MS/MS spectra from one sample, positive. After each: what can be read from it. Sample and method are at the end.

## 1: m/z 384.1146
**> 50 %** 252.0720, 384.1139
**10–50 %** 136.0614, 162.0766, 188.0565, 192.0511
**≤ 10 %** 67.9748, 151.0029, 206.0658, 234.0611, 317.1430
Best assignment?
Putatively S-N6-succinyladenosine (C14H17N5O8, [M+H]+): O=C(O)CC(Nc1ncnc2c1ncn2C1OC(CO)C(O)C1O)C(=O)O. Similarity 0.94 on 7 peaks. Retention 120 s.
Fragment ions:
  384.1139 C14H18N5O8+ precursor
  252.0720 C9H10N5O4+ from *n1cnc2c(NC(CC(=O)O)C(=O)O)ncnc21
  206.0658 C7H12NO6+
  192.0511 C7H6N5O2+
  188.0565 C8H6N5O+
  136.0614 C5H6N5+ protonated adenine

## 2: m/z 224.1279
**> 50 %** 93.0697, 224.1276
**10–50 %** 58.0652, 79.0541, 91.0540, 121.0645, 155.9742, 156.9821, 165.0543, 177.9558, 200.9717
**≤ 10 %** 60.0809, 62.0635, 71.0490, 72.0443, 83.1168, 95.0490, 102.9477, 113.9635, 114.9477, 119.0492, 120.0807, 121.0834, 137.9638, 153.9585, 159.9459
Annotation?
The ion is C12H18NO3+. Retention 149 s.
Fragment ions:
  224.1276 C12H18NO3+ precursor
  165.0543 C9H9O3+ (C3H9N lost)
  121.0645 C8H9O+
  120.0807 C8H10N+
  119.0492 C8H7O+
  95.0490 C6H7O+
  93.0697 C7H9+
  91.0540 C7H7+
  79.0541 C6H7+
  72.0443 C3H6NO+
  71.0490 C4H7O+
  60.0809 C3H10N+
  58.0652 C3H8N+

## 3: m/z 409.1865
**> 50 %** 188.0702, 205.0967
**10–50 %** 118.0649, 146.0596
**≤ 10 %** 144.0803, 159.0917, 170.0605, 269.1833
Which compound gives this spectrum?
The ion is C22H25N4O4+. Class: Indoles and derivatives. Retention 177 s.
Fragment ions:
  205.0967 C11H13N2O2+
  188.0702 C11H10NO2+
  170.0605 C11H8NO+
  159.0917 C10H11N2+
  146.0596 C9H8NO+
  144.0803 C10H10N+
  118.0649 C8H8N+

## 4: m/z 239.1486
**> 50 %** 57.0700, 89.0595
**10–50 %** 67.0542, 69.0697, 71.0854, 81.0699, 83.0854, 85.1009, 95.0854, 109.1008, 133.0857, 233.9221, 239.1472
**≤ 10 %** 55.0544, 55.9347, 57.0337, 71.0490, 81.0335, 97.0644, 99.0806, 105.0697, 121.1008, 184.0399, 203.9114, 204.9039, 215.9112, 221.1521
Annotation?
The ion is C10H23O6+. Retention 135 s.
Fragment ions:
  239.1472 C10H23O6+ precursor
  133.0857 C6H13O3+
  121.1008 C9H13+
  109.1008 C8H13+
  105.0697 C8H9+
  99.0806 C6H11O+
  97.0644 C6H9O+
  95.0854 C7H11+
  89.0595 C4H9O2+
  85.1009 C6H13+
  83.0854 C6H11+
  81.0699 C6H9+
  81.0335 C5H5O+
  71.0854 C5H11+
  71.0490 C4H7O+
  69.0697 C5H9+
  67.0542 C5H7+
  57.0700 C4H9+
  57.0337 C3H5O+
  55.0544 C4H7+
Possible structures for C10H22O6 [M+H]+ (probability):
  30% pentaethylene glycol, OCCOCCOCCOCCOCCO
  70% something else

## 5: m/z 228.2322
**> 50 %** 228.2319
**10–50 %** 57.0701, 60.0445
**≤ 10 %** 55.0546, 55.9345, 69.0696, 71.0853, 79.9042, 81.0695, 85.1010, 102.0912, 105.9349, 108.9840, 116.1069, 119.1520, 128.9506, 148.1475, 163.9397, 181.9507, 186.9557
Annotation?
Ion C14H30NO+, likely [M+H]+ of C14H29NO; structure open. Retention 146 s.
Fragment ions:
  228.2319 C14H30NO+ precursor
  116.1069 C6H14NO+
  102.0912 C5H12NO+
  85.1010 C6H13+
  81.0695 C6H9+
  71.0853 C5H11+
  69.0696 C5H9+
  60.0445 C2H6NO+
  57.0701 C4H9+
  55.0546 C4H7+
Possible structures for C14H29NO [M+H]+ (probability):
  48% N-dodecylacetamide, CCCCCCCCCCCCNC(C)=O
  52% something else

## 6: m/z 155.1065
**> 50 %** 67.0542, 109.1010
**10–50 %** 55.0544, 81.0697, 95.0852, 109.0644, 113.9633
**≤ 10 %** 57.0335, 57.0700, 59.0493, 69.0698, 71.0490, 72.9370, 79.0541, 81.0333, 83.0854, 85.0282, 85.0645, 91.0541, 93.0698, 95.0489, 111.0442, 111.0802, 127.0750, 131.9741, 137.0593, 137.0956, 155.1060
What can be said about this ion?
Ion C9H15O2+, likely [M+H]+ of C9H14O2; structure open. Retention 139 s.
Fragment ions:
  155.1060 C9H15O2+ precursor
  137.0956 C9H13O+ (H2O lost)
  127.0750 C7H11O2+ (C2H4 lost)
  111.0802 C7H11O+ (C2H4O lost)
  111.0442 C6H7O2+ (C3H8 lost)
  109.1010 C8H13+ (CH2O2 lost)
  109.0644 C7H9O+ (C2H6O lost)
  95.0852 C7H11+ (C2H4O2 lost)
  95.0489 C6H7O+ (C3H8O lost)
  93.0698 C7H9+ (C2H6O2 lost)
  91.0541 C7H7+ (C2H8O2 lost)
  85.0645 C5H9O+ (C4H6O lost)
  85.0282 C4H5O2+ (C5H10 lost)
  83.0854 C6H11+ (C3H4O2 lost)
  81.0697 C6H9+ (C3H6O2 lost)
  81.0333 C5H5O+ (C4H10O lost)
  79.0541 C6H7+ (C3H8O2 lost)
  71.0490 C4H7O+ (C5H8O lost)
  69.0698 C5H9+ (C4H6O2 lost)
  67.0542 C5H7+ (C4H8O2 lost)
  59.0493 C3H7O+ (C6H8O lost)
  57.0700 C4H9+ (C5H6O2 lost)
  57.0335 C3H5O+ (C6H10O lost)
  55.0544 C4H7+

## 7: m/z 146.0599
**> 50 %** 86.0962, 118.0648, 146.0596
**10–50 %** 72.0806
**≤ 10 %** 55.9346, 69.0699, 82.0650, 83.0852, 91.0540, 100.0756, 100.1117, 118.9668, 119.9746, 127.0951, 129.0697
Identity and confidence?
The ion is C9H8NO+. Retention 156 s.
Fragment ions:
  146.0596 C9H8NO+ precursor
  118.0648 C8H8N+ (CO lost)
  91.0540 C7H7+ (C2HNO lost)

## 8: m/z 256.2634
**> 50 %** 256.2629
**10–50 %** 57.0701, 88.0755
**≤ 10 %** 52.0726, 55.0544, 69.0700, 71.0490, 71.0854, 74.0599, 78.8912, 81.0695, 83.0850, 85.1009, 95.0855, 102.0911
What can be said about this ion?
[M+H]+, C16H33NO, CCCCCCCCCCCCCCCC(N)=O, Palmitamide [level 2] The spectrum does not place double bonds or branches. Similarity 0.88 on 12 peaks. Retention 130 s.
Fragment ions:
  256.2629 C16H34NO+ precursor
  102.0911 C5H12NO+
  95.0855 C7H11+
  88.0755 C4H10NO+
  85.1009 C6H13+
  83.0850 C6H11+
  81.0695 C6H9+
  74.0599 C3H8NO+
  71.0854 C5H11+
  71.0490 C4H7O+
  69.0700 C5H9+
  57.0701 C4H9+
  55.0544 C4H7+

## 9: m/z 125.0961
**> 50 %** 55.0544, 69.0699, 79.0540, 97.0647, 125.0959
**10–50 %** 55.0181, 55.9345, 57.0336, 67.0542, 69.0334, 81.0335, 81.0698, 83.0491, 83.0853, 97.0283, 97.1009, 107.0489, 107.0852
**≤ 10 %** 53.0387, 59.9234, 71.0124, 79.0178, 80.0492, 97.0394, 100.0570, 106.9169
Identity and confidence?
The ion is C8H13O+. Retention 164 s.
Fragment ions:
  125.0959 C8H13O+ precursor
  107.0852 C8H11+ (H2O lost)
  97.1009 C7H13+ (CO lost)
  97.0647 C6H9O+ (C2H4 lost)
  83.0853 C6H11+ (C2H2O lost)
  83.0491 C5H7O+ (C3H6 lost)
  81.0698 C6H9+ (C2H4O lost)
  81.0335 C5H5O+ (C3H8 lost)
  79.0540 C6H7+ (C2H6O lost)
  69.0699 C5H9+ (C3H4O lost)
  69.0334 C4H5O+ (C4H8 lost)
  67.0542 C5H7+ (C3H6O lost)
  57.0336 C3H5O+ (C5H8 lost)
  55.0544 C4H7+ (C4H6O lost)
  55.0181 C3H3O+ (C5H10 lost)
  53.0387 C4H5+ (C4H8O lost)

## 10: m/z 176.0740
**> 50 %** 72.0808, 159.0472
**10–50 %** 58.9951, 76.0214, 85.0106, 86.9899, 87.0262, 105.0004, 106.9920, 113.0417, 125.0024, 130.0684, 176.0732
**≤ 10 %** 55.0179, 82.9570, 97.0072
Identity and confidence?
Ion C7H14NO2S+, likely [M+H]+ of C7H13NO2S; structure open. Retention 174 s.
Fragment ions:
  176.0732 C7H14NO2S+ precursor
  159.0472 C7H11O2S+ (NH3 lost)
  130.0684 C6H12NS+ (CH2O2 lost)
  113.0417 C6H9S+ (CH5NO2 lost)
  105.0004 C3H5O2S+ (C4H9N lost)
  87.0262 C4H7S+ (C3H7NO2 lost)
  86.9899 C3H3OS+ (C4H11NO lost)
  85.0106 C4H5S+ (C3H9NO2 lost)
  76.0214 C2H6NS+
  72.0808 C4H10N+
  58.9951 C2H3S+
  55.0179 C3H3O+
Possible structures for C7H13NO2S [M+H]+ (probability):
  42% 2-propyl-1,3-thiazolidine-4-carboxylic acid, CCCC1NC(C(=O)O)CS1
  15% 2-propan-2-yl-1,3-thiazolidine-4-carboxylic acid, CC(C)C1NC(C(=O)O)CS1
  43% something else

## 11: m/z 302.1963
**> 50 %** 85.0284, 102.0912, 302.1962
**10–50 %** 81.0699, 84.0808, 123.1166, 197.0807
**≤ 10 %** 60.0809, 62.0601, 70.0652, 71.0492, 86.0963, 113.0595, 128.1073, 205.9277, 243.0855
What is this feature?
acylcarnitine; CAR 8:1;O; C15H27NO5; [M+H]+. Retention 178 s.
Fragment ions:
  302.1962 C15H28NO5+ precursor
  123.1166 C9H15+
  113.0595 C6H9O2+
  102.0912 C5H12NO+
  86.0963 C5H12N+
  85.0284 C4H5O2+
  84.0808 C5H10N+
  81.0699 C6H9+
  71.0492 C4H7O+
  62.0601 C2H8NO+
  60.0809 C3H10N+

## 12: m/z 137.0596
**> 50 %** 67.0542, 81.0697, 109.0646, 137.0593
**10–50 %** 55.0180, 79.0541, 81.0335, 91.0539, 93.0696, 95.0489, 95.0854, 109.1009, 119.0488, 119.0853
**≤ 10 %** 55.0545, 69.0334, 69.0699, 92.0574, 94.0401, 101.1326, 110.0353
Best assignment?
The ion is C8H9O2+. Retention 120 s.
Fragment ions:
  137.0593 C8H9O2+ precursor
  119.0488 C8H7O+ (H2O lost)
  109.0646 C7H9O+ (CO lost)
  95.0489 C6H7O+ (C2H2O lost)
  93.0696 C7H9+ (CO2 lost)
  91.0539 C7H7+ (CH2O2 lost)
  81.0697 C6H9+ (C2O2 lost)
  81.0335 C5H5O+ (C3H4O lost)
  79.0541 C6H7+ (C2H2O2 lost)
  69.0334 C4H5O+ (C4H4O lost)
  67.0542 C5H7+ (C3H2O2 lost)
  55.0545 C4H7+ (C4H2O2 lost)
  55.0180 C3H3O+ (C5H6O lost)

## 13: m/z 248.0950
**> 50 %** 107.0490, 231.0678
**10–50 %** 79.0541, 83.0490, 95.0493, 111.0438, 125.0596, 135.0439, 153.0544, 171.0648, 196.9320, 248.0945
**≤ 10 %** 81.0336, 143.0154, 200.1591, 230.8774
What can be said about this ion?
The ion is C10H18NO4S+. Retention 163 s.
Fragment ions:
  248.0945 C10H18NO4S+ precursor
  231.0678 C10H15O4S+ (NH3 lost)
  171.0648 C8H11O4+ (C2H7NS lost)
  153.0544 C8H9O3+ (C2H9NOS lost)
  143.0154 C6H7O2S+
  135.0439 C8H7O2+
  125.0596 C7H9O2+
  111.0438 C6H7O2+
  107.0490 C7H7O+
  95.0493 C6H7O+
  83.0490 C5H7O+
  81.0336 C5H5O+
  79.0541 C6H7+

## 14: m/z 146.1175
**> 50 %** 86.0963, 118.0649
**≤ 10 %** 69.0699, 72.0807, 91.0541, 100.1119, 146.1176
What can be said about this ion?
The ion is C7H16NO2+. Retention 175 s.
Fragment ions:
  146.1176 C7H16NO2+ precursor
  100.1119 C6H14N+ (CH2O2 lost)
  86.0963 C5H12N+ (C2H4O2 lost)
  69.0699 C5H9+ (C2H7NO2 lost)

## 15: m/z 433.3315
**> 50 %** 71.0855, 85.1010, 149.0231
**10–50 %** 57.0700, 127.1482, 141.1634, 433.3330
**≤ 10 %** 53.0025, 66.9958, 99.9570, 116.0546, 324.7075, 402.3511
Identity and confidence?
The ion is C27H45O4+. Retention 138 s.
Fragment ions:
  433.3330 C27H45O4+ precursor
  149.0231 C8H5O3+
  141.1634 C10H21+
  127.1482 C9H19+
  85.1010 C6H13+
  71.0855 C5H11+
  57.0700 C4H9+
  53.0025 C3HO+

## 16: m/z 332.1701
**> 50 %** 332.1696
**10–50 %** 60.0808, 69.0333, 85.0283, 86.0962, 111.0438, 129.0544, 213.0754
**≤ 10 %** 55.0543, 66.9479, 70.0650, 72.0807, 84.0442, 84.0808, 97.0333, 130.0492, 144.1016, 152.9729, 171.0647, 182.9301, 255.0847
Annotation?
The ion is C15H26NO7+. This ion alone may not settle the call. Retention 177 s.
Fragment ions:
  332.1696 C15H26NO7+ precursor
  213.0754 C10H13O5+
  171.0647 C8H11O4+
  144.1016 C7H14NO2+
  130.0492 C5H8NO3+
  129.0544 C6H9O3+
  111.0438 C6H7O2+
  86.0962 C5H12N+
  85.0283 C4H5O2+
  84.0808 C5H10N+
  84.0442 C4H6NO+
  72.0807 C4H10N+
  70.0650 C4H8N+
  69.0333 C4H5O+
  60.0808 C3H10N+
  55.0543 C4H7+

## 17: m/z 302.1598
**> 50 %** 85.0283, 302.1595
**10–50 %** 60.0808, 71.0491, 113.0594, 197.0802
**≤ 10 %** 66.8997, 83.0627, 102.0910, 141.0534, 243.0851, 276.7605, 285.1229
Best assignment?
Level 3: CAR 7:2;O2 | C14H23NO6 | [M+H]+. The places of the oxygens and of any double bond are not determined. Retention 141 s.
Fragment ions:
  302.1595 C14H24NO6+ precursor
  243.0851 C11H15O6+ (C3H9N lost)
  197.0802 C10H13O4+
  141.0534 C7H9O3+
  113.0594 C6H9O2+
  102.0910 C5H12NO+
  85.0283 C4H5O2+
  71.0491 C4H7O+
  60.0808 C3H10N+

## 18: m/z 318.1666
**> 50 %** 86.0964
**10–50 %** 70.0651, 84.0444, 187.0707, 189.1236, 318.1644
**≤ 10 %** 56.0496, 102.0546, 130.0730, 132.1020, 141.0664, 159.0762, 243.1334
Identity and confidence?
Ion C13H24N3O6+, likely [M+H]+ of C13H23N3O6; structure open. Retention 179 s.
Fragment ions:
  318.1644 C13H24N3O6+ precursor
  243.1334 C11H19N2O4+ (C2H5NO2 lost)
  189.1236 C8H17N2O3+
  187.0707 C7H11N2O4+
  159.0762 C6H11N2O3+
  141.0664 C6H9N2O2+
  132.1020 C6H14NO2+
  102.0546 C4H8NO2+
  86.0964 C5H12N+
  84.0444 C4H6NO+
  70.0651 C4H8N+
  56.0496 C3H6N+
Possible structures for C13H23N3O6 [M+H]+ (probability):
  9% Glu-Gly-Ile, CCC(C)C(NC(=O)CNC(=O)C(N)CCC(=O)O)C(=O)O
  4% Glu-Gly-Leu, CC(C)CC(NC(=O)CNC(=O)C(N)CCC(=O)O)C(=O)O
  4% Gly-Glu-Ile, CCC(C)C(NC(=O)C(CCC(=O)O)NC(=O)CN)C(=O)O
  3% Gly-Glu-Leu, CC(C)CC(NC(=O)C(CCC(=O)O)NC(=O)CN)C(=O)O
  80% something else

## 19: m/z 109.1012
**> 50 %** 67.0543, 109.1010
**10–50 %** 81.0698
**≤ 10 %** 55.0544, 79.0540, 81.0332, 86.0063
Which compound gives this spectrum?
The ion is C8H13+. Retention 136 s.
Fragment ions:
  109.1010 C8H13+ precursor
  81.0698 C6H9+ (C2H4 lost)
  79.0540 C6H7+ (C2H6 lost)
  67.0543 C5H7+ (C3H6 lost)
  55.0544 C4H7+ (C4H6 lost)

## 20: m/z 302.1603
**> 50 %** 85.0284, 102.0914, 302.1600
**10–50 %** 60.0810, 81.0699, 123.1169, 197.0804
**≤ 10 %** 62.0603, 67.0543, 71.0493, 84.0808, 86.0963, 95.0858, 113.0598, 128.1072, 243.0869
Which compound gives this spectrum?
Lipid: CAR 7:2;O2 (C14H23NO6, [M+H]+). Retention 179 s.
Fragment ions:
  302.1600 C14H24NO6+ precursor
  197.0804 C10H13O4+
  128.1072 C7H14NO+
  123.1169 C9H15+
  113.0598 C6H9O2+
  102.0914 C5H12NO+
  86.0963 C5H12N+
  85.0284 C4H5O2+
  84.0808 C5H10N+
  81.0699 C6H9+
  71.0493 C4H7O+
  67.0543 C5H7+
  62.0603 C2H8NO+
  60.0810 C3H10N+

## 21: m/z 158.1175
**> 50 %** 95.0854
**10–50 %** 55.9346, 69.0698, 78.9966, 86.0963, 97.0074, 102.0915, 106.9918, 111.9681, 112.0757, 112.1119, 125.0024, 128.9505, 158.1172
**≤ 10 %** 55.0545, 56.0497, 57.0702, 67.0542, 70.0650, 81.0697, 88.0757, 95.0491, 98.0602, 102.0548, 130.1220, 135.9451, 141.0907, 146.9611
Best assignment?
The ion is C8H16NO2+. Retention 124 s.
Fragment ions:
  158.1172 C8H16NO2+ precursor
  141.0907 C8H13O2+ (NH3 lost)
  130.1220 C7H16NO+ (CO lost)
  112.1119 C7H14N+ (CH2O2 lost)
  112.0757 C6H10NO+ (C2H6O lost)
  102.0915 C5H12NO+ (C3H4O lost)
  102.0548 C4H8NO2+ (C4H8 lost)
  98.0602 C5H8NO+ (C3H8O lost)
  95.0854 C7H11+ (CH5NO2 lost)
  95.0491 C6H7O+ (C2H9NO lost)
  88.0757 C4H10NO+ (C4H6O lost)
  86.0963 C5H12N+ (C3H4O2 lost)
  81.0697 C6H9+ (C2H7NO2 lost)
  69.0698 C5H9+ (C3H7NO2 lost)
  67.0542 C5H7+ (C3H9NO2 lost)
  57.0702 C4H9+
  56.0497 C3H6N+
  55.0545 C4H7+
Possible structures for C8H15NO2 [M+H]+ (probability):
  12% 2-aminooct-4-enoic acid, CCCC=CCC(N)C(=O)O
  3% 2-amino-6-methylhept-5-enoic acid, CC(C)=CCCC(N)C(=O)O
  85% something else

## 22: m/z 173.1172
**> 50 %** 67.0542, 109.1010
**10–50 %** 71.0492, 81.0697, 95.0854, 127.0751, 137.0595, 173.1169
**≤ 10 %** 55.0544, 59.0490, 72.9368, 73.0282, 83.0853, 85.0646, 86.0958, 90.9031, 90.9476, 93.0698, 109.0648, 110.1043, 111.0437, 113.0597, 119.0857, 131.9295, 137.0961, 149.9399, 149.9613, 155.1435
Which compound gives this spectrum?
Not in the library, but it fragments like FA 9:2 offset by +18.0106 = +H2O. That gives C9H17O3+. The link is tentative. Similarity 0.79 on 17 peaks. Retention 144 s.
Fragment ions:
  173.1169 C9H17O3+ precursor
  137.0961 C9H13O+ (2 H2O lost)
  127.0751 C7H11O2+ (C2H6O lost)
  119.0857 C9H11+ (3 H2O lost)
  113.0597 C6H9O2+ (C3H8O lost)
  109.1010 C8H13+ (CH2O2 + H2O lost)
  109.0648 C7H9O+ (C2H8O2 lost)
  95.0854 C7H11+ (C2H6O3 lost)
  93.0698 C7H9+ (C2H8O3 lost)
  85.0646 C5H9O+ (C4H8O2 lost)
  83.0853 C6H11+ (C3H6O3 lost)
  81.0697 C6H9+ (C3H8O3 lost)
  71.0492 C4H7O+
  67.0542 C5H7+
  59.0490 C3H7O+
  55.0544 C4H7+

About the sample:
Organism: Mus musculus
Acquired on: Q Exactive
Dataset: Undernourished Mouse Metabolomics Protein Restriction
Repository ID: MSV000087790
